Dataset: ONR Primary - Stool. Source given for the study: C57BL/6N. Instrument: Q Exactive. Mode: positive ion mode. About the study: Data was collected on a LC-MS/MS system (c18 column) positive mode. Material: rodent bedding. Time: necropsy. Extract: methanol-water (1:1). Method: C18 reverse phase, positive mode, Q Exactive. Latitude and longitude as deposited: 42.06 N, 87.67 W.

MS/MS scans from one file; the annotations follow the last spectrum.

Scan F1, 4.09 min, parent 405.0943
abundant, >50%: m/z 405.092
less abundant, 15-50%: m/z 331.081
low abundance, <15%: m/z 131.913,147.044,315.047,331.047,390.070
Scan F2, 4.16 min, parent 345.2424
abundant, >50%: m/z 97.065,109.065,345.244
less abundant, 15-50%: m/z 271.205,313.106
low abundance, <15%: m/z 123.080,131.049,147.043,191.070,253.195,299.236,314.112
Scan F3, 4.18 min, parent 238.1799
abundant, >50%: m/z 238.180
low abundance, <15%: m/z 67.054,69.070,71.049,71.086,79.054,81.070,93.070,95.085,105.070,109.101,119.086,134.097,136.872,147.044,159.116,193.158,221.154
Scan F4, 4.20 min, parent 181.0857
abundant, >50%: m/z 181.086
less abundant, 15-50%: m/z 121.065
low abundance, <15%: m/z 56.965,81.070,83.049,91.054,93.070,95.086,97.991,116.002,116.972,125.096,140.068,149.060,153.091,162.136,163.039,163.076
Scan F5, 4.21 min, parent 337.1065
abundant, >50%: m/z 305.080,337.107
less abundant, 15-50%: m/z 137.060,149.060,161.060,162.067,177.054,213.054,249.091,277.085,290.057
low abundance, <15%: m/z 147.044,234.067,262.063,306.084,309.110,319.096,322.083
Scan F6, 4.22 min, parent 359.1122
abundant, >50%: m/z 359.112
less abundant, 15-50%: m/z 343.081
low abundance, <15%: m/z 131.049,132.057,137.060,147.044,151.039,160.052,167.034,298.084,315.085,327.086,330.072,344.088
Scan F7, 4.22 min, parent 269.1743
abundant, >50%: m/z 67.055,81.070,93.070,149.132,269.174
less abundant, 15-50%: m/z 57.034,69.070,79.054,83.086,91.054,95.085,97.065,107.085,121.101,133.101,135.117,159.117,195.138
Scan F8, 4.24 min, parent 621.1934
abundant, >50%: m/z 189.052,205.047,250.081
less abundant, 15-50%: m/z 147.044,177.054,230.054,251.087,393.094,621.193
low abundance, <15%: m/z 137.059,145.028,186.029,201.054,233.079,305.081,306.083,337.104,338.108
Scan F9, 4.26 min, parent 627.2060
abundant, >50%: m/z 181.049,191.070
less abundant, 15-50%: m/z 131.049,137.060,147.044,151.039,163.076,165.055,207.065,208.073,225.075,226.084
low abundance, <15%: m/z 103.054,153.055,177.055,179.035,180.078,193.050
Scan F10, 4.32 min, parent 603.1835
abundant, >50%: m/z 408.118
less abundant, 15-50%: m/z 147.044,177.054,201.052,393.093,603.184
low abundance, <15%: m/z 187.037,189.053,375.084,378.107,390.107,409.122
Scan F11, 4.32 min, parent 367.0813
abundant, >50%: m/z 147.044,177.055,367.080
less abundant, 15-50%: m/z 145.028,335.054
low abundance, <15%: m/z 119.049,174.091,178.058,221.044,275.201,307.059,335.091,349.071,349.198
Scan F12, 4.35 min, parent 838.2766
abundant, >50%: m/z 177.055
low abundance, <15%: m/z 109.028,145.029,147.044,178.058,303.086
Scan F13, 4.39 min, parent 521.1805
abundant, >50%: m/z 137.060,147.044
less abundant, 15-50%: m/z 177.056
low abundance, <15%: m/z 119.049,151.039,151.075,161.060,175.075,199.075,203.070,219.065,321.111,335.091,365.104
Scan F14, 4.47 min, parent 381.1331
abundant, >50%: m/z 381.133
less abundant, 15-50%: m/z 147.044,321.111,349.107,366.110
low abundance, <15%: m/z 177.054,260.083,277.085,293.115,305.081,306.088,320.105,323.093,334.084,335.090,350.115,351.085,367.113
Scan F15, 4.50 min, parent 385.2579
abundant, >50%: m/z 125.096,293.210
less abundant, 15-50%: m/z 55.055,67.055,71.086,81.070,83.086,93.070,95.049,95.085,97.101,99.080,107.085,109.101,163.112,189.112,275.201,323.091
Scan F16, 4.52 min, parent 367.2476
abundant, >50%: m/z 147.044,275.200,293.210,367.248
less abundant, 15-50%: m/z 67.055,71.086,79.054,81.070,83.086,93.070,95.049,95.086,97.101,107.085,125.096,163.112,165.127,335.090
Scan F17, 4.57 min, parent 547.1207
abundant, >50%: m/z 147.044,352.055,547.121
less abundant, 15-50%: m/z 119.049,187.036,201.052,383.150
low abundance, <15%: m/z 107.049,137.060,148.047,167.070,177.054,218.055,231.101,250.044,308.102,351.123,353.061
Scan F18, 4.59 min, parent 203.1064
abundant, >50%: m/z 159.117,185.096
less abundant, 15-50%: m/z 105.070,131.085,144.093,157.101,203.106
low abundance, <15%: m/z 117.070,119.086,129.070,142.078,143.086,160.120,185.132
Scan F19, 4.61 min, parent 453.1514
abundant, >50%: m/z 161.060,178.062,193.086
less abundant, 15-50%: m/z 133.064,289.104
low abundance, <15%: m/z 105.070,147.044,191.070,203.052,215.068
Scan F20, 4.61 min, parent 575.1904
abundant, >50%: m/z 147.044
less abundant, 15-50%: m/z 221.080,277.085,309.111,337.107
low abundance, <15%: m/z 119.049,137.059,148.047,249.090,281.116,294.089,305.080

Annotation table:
F1 (405.0943): Composition C21H18NaO7+; not identified further. This ion alone may not settle the call. (p = 0.98).
Assigned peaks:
m/z 147.044 C9H7O2+
m/z 315.047 C14H12NaO7+ loss of C7H6
m/z 331.081 C17H15O7+ loss of C4H3Na
m/z 390.070 C20H15NaO7+•
m/z 405.092 C21H18NaO7+ precursor
F2 (345.2424): Likely formula C22H32O3 ([M+H]+, ion C22H33O3+). Class: Steroids and steroid derivatives.
Ranked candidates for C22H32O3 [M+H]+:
3-oxo-23,24-bisnor-4-cholenoate, CC(C(=O)O)C1CCC2C3CCC4=CC(=O)CCC4(C)C3CCC12C 28%
Testosterone propionate, CCC(=O)OC1CCC2C3CC=C4CC(=O)CCC4(C)C3CCC12C 10%
CC(O)(C=O)C1CCC2C3CCC4=CC(=O)CCC4(C)C3CCC21C 5%
none of these 57%
Assigned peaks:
m/z 97.065 C6H9O+
m/z 109.065 C7H9O+
m/z 123.080 C8H11O+
m/z 131.049 C9H7O+
m/z 147.043 C9H7O2+
m/z 191.070 C11H11O3+
m/z 253.195 C19H25+ loss of C3H8O3
m/z 271.205 C19H27O+ loss of C3H6O2
m/z 299.236 C21H31O+ loss of CH2O2
m/z 345.244 C22H33O3+ precursor
F3 (238.1799): Composition C14H24NO2+; not identified further.
Assigned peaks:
m/z 67.054 C5H7+
m/z 69.070 C5H9+
m/z 71.049 C4H7O+
m/z 71.086 C5H11+
m/z 79.054 C6H7+
m/z 81.070 C6H9+
m/z 93.070 C7H9+
m/z 95.085 C7H11+
m/z 105.070 C8H9+
m/z 109.101 C8H13+
m/z 119.086 C9H11+
m/z 159.116 C12H15+ loss of C2H9NO2
m/z 193.158 C13H21O+ loss of CH3NO
m/z 221.154 C14H21O2+ loss of NH3
m/z 238.180 C14H24NO2+ precursor
F4 (181.0857): Composition C10H13O3+; not identified further.
Assigned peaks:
m/z 81.070 C6H9+
m/z 83.049 C5H7O+ loss of C5H6O2
m/z 91.054 C7H7+ loss of C3H6O3
m/z 93.070 C7H9+ loss of C3H4O3
m/z 95.086 C7H11+ loss of C3H2O3
m/z 121.065 C8H9O+ loss of C2H4O2
m/z 125.096 C8H13O+ loss of C2O2
m/z 149.060 C9H9O2+ loss of CH4O
m/z 153.091 C9H13O2+ loss of CO
m/z 163.076 C10H11O2+ loss of H2O
m/z 181.086 C10H13O3+ precursor
F5 (337.1065): Composition C20H17O5+; not identified further. (p = 1.00).
Ranked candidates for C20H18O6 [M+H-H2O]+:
COc1cc(C=C(C=O)Oc2ccc(C=CC=O)cc2OC)ccc1O 9%
COc1cc(C2Oc3c(OC)cc(C=CC=O)cc3C2C=O)ccc1O 9%
COc1cc(C=C(C=O)c2c(C=CC=O)ccc(OC)c2O)ccc1O 6%
none of these 76%
Assigned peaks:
m/z 137.060 C8H9O2+
m/z 147.044 C9H7O2+
m/z 149.060 C9H9O2+
m/z 161.060 C10H9O2+
m/z 162.067 C10H10O2+•
m/z 177.054 C10H9O3+
m/z 213.054 C13H9O3+
m/z 249.091 C17H13O2+ loss of C3H4O3
m/z 262.063 C17H10O3+•
m/z 277.085 C18H13O3+ loss of C2H4O2
m/z 290.057 C18H10O4+•
m/z 305.080 C19H13O4+ loss of CH4O
m/z 319.096 C20H15O4+ loss of H2O
m/z 337.107 C20H17O5+ precursor
F6 (359.1122): Likely formula C19H18O7 ([M+H]+, ion C19H19O7+). (p = 0.96).
Ranked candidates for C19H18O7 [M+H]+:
COc1cc(OC)c2c(=O)c(O)c(-c3ccc(OC)c(OC)c3)oc2c1 27%
none of these 73%
Assigned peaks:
m/z 131.049 C9H7O+
m/z 132.057 C9H8O+•
m/z 137.060 C8H9O2+
m/z 147.044 C9H7O2+
m/z 151.039 C8H7O3+
m/z 167.034 C8H7O4+
m/z 298.084 C17H14O5+•
m/z 327.086 C18H15O6+ loss of CH4O
m/z 343.081 C18H15O7+ loss of CH4
m/z 344.088 C18H16O7+•
m/z 359.112 C19H19O7+ precursor
F7 (269.1743): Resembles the [M+H-H2O]+ spectrum of Dodecanedioic acid (O=C(O)CCCCCCCCCCC(=O)O, m/z 213.1485); the precursor differs by +C3H4O. Ion formula C15H25O4+. Treat the relationship as a lead only.
Assigned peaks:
m/z 57.034 C3H5O+
m/z 67.055 C5H7+
m/z 69.070 C5H9+
m/z 79.054 C6H7+
m/z 81.070 C6H9+
m/z 83.086 C6H11+
m/z 91.054 C7H7+
m/z 93.070 C7H9+
m/z 95.085 C7H11+
m/z 97.065 C6H9O+
m/z 107.085 C8H11+
m/z 121.101 C9H13+
m/z 133.101 C10H13+
m/z 135.117 C10H15+
m/z 149.132 C11H17+
m/z 159.117 C12H15+
m/z 269.174 C15H25O4+ precursor
F8 (621.1934): Likely formula C31H34O12 ([M+Na]+, ion C31H34NaO12+). (p = 0.93).
Ranked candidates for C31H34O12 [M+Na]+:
COc1cc(C(O)C(CO)Oc2c(OC)cc(C3Oc4c(O)cc(C=CC=O)cc4C3CO)cc2OC)cc(OC)c1O (in silico) 12%
COc1cc(C(O)C(CO)Oc2c(OC)cc(C3Oc4c(OC)cc(C=CC(=O)O)cc4C3CO)cc2OC)ccc1O (in silico) 3%
none of these 85%
Assigned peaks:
m/z 137.059 C8H9O2+
m/z 145.028 C9H5O2+
m/z 147.044 C9H7O2+
m/z 177.054 C10H9O3+
m/z 189.052 C9H10NaO3+
m/z 201.054 C12H9O3+
m/z 205.047 C9H10NaO4+
m/z 230.054 C11H11NaO4+•
m/z 233.079 C11H14NaO4+
m/z 250.081 C11H15NaO5+•
m/z 305.081 C19H13O4+
m/z 337.104 C18H18NaO5+
m/z 338.108 C27H14+•
m/z 393.094 C20H18NaO7+
m/z 621.193 C31H34NaO12+ precursor
F9 (627.2060): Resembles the [M+H]+ spectrum of HDPP-syringaresinol (COc1cc(C(=O)C(CO)Oc2c(OC)cc(C3OCC4C(c5cc(OC)c(O)c(OC)c5)OCC34)cc2OC)cc(OC)c1O, m/z 643.2385); the precursor differs by -CH4. So [M+H]+ of C32H34O13. Treat the relationship as a lead only.
Assigned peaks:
m/z 103.054 C8H7+
m/z 131.049 C9H7O+
m/z 137.060 C8H9O2+
m/z 147.044 C9H7O2+
m/z 151.039 C8H7O3+
m/z 153.055 C8H9O3+
m/z 163.076 C10H11O2+
m/z 165.055 C9H9O3+
m/z 177.055 C10H9O3+
m/z 179.035 C9H7O4+
m/z 180.078 C10H12O3+•
m/z 181.049 C9H9O4+
m/z 191.070 C11H11O3+
m/z 193.050 C10H9O4+
m/z 207.065 C11H11O4+
m/z 208.073 C11H12O4+•
m/z 225.075 C11H13O5+
m/z 226.084 C11H14O5+•
F10 (603.1835): Likely formula C31H32O11 ([M+Na]+, ion C31H32NaO11+). Class: 2-arylbenzofuran flavonoids.
Ranked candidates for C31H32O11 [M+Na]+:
COc1cc(C(=O)C(CO)Oc2c(OC)cc(C3Oc4c(OC)cc(C=CC=O)cc4C3CO)cc2OC)ccc1O (in silico) 16%
none of these 84%
Assigned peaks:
m/z 147.044 C9H7O2+
m/z 177.054 C10H9O3+
m/z 187.037 C9H8NaO3+
m/z 189.053 C9H10NaO3+
m/z 201.052 C10H10NaO3+
m/z 375.084 C20H16NaO6+
m/z 378.107 C20H19NaO6+•
m/z 390.107 C21H19NaO6+•
m/z 393.093 C20H18NaO7+
m/z 408.118 C21H21NaO7+•
m/z 603.184 C31H32NaO11+ precursor
F11 (367.0813): Tentative composition C20H15O7+.
Assigned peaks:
m/z 119.049 C8H7O+
m/z 145.028 C9H5O2+
m/z 147.044 C9H7O2+
m/z 177.055 C10H9O3+
m/z 221.044 C11H9O5+
m/z 307.059 C18H11O5+ loss of C2H4O2
m/z 335.054 C19H11O6+ loss of CH4O
m/z 349.071 C20H13O6+ loss of H2O
m/z 367.080 C20H15O7+ precursor
F12 (838.2766): [M+NH4]+ of C38H44O20: Smiglaside C (Not validated), COc1cc(C=CC(=O)OCC2OC(CO)(OC3OC(COC(C)=O)C(OC(C)=O)C(O)C3OC(C)=O)C(OC(=O)C=Cc3ccc(O)c(OC)c3)C2O)ccc1O, or an isomer much like it. Class: Carboxylic acids and derivatives.
Ranked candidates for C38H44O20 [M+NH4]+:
Smiglaside C (Not validated), COc1cc(C=CC(=O)OCC2OC(CO)(OC3OC(COC(C)=O)C(OC(C)=O)C(O)C3OC(C)=O)C(OC(=O)C=Cc3ccc(O)c(OC)c3)C2O)ccc1O 35%
COc1cc(C=CC(=O)OCC2OC(COC(C)=O)(OC3OC(COC(C)=O)C(O)C(O)C3O)C(OC(=O)C=Cc3ccc(O)c(OC)c3)C2OC(C)=O)ccc1O 3%
none of these 62%
Assigned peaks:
m/z 109.028 C6H5O2+
m/z 145.029 C9H5O2+
m/z 147.044 C9H7O2+
m/z 177.055 C10H9O3+
m/z 303.086 C16H15O6+
F13 (521.1805): Likely formula C29H28O9 ([M+H]+, ion C29H29O9+).
Assigned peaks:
m/z 119.049 C8H7O+
m/z 137.060 C8H9O2+
m/z 147.044 C9H7O2+
m/z 151.039 C8H7O3+
m/z 151.075 C9H11O2+
m/z 161.060 C10H9O2+
m/z 175.075 C11H11O2+
m/z 199.075 C13H11O2+
m/z 203.070 C12H11O3+
m/z 219.065 C12H11O4+
m/z 321.111 C20H17O4+
m/z 335.091 C20H15O5+
F14 (381.1331): Composition C22H21O6+; not identified further.
Assigned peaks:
m/z 147.044 C9H7O2+
m/z 177.054 C10H9O3+
m/z 260.083 C18H12O2+•
m/z 277.085 C18H13O3+
m/z 305.081 C19H13O4+ loss of C3H8O2
m/z 306.088 C19H14O4+•
m/z 320.105 C20H16O4+•
m/z 321.111 C20H17O4+ loss of C2H4O2
m/z 334.084 C20H14O5+•
m/z 335.090 C20H15O5+ loss of C2H6O
m/z 349.107 C21H17O5+ loss of CH4O
m/z 350.115 C21H18O5+•
m/z 351.085 C20H15O6+ loss of C2H6
m/z 366.110 C21H18O6+•
m/z 381.133 C22H21O6+ precursor
F15 (385.2579): Composition C21H37O6+; not identified further. (p = 0.98).
Assigned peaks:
m/z 55.055 C4H7+
m/z 67.055 C5H7+
m/z 71.086 C5H11+
m/z 81.070 C6H9+
m/z 83.086 C6H11+
m/z 93.070 C7H9+
m/z 95.049 C6H7O+
m/z 95.085 C7H11+
m/z 97.101 C7H13+
m/z 99.080 C6H11O+
m/z 107.085 C8H11+
m/z 109.101 C8H13+
m/z 125.096 C8H13O+
m/z 163.112 C11H15O+
m/z 189.112 C9H17O4+
m/z 275.201 C18H27O2+
m/z 293.210 C18H29O3+ loss of C3H8O3
F16 (367.2476): Composition C21H35O5+; not identified further.
Assigned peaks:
m/z 67.055 C5H7+
m/z 71.086 C5H11+
m/z 79.054 C6H7+
m/z 81.070 C6H9+
m/z 83.086 C6H11+
m/z 93.070 C7H9+
m/z 95.049 C6H7O+
m/z 95.086 C7H11+
m/z 97.101 C7H13+
m/z 107.085 C8H11+
m/z 125.096 C8H13O+
m/z 147.044 C9H7O2+
m/z 163.112 C11H15O+
m/z 165.127 C11H17O+
m/z 275.200 C18H27O2+ loss of C3H8O3
m/z 293.210 C18H29O3+ loss of C3H6O2
m/z 367.248 C21H35O5+ precursor
F17 (547.1207): Likely formula C27H24O11 ([M+Na]+, ion C27H24NaO11+).
Assigned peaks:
m/z 107.049 C7H7O+
m/z 119.049 C8H7O+
m/z 137.060 C8H9O2+
m/z 147.044 C9H7O2+
m/z 167.070 C9H11O3+
m/z 177.054 C10H9O3+
m/z 187.036 C9H8NaO3+
m/z 201.052 C10H10NaO3+
m/z 218.055 C10H11NaO4+•
m/z 231.101 C14H15O3+
m/z 351.123 C21H19O5+
m/z 352.055 C17H13NaO7+•
m/z 547.121 C27H24NaO11+ precursor
F18 (203.1064): Composition C13H15O2+; not identified further. (p = 1.00).
Assigned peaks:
m/z 105.070 C8H9+ loss of C5H6O2
m/z 117.070 C9H9+ loss of C4H6O2
m/z 119.086 C9H11+ loss of C4H4O2
m/z 129.070 C10H9+ loss of C3H6O2
m/z 131.085 C10H11+ loss of C3H4O2
m/z 143.086 C11H11+ loss of C2H4O2
m/z 144.093 C11H12+•
m/z 157.101 C12H13+ loss of CH2O2
m/z 159.117 C12H15+ loss of CO2
m/z 185.096 C13H13O+ loss of H2O
m/z 203.106 C13H15O2+ precursor
F19 (453.1514): Likely formula C23H26O8 ([M+Na]+, ion C23H26NaO8+).
Ranked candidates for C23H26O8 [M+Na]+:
COc1cc(C=CCOC(=O)C=Cc2ccc(O)cc2)cc(OC)c1OC(CO)CO (in silico) 14%
none of these 86%
Assigned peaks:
m/z 105.070 C8H9+
m/z 133.064 C9H9O+
m/z 147.044 C9H7O2+
m/z 161.060 C10H9O2+
m/z 178.062 C10H10O3+•
m/z 191.070 C11H11O3+
m/z 193.086 C11H13O3+
m/z 203.052 C6H12NaO6+
m/z 215.068 C11H12NaO3+
m/z 289.104 C14H18NaO5+
F20 (575.1904): Composition C32H31O10+; not identified further.
Assigned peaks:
m/z 119.049 C8H7O+
m/z 137.059 C8H9O2+
m/z 147.044 C9H7O2+
m/z 221.080 C12H13O4+
m/z 249.090 C17H13O2+
m/z 277.085 C18H13O3+
m/z 281.116 C18H17O3+
m/z 294.089 C18H14O4+•
m/z 305.080 C19H13O4+
m/z 309.111 C19H17O4+
m/z 337.107 C20H17O5+
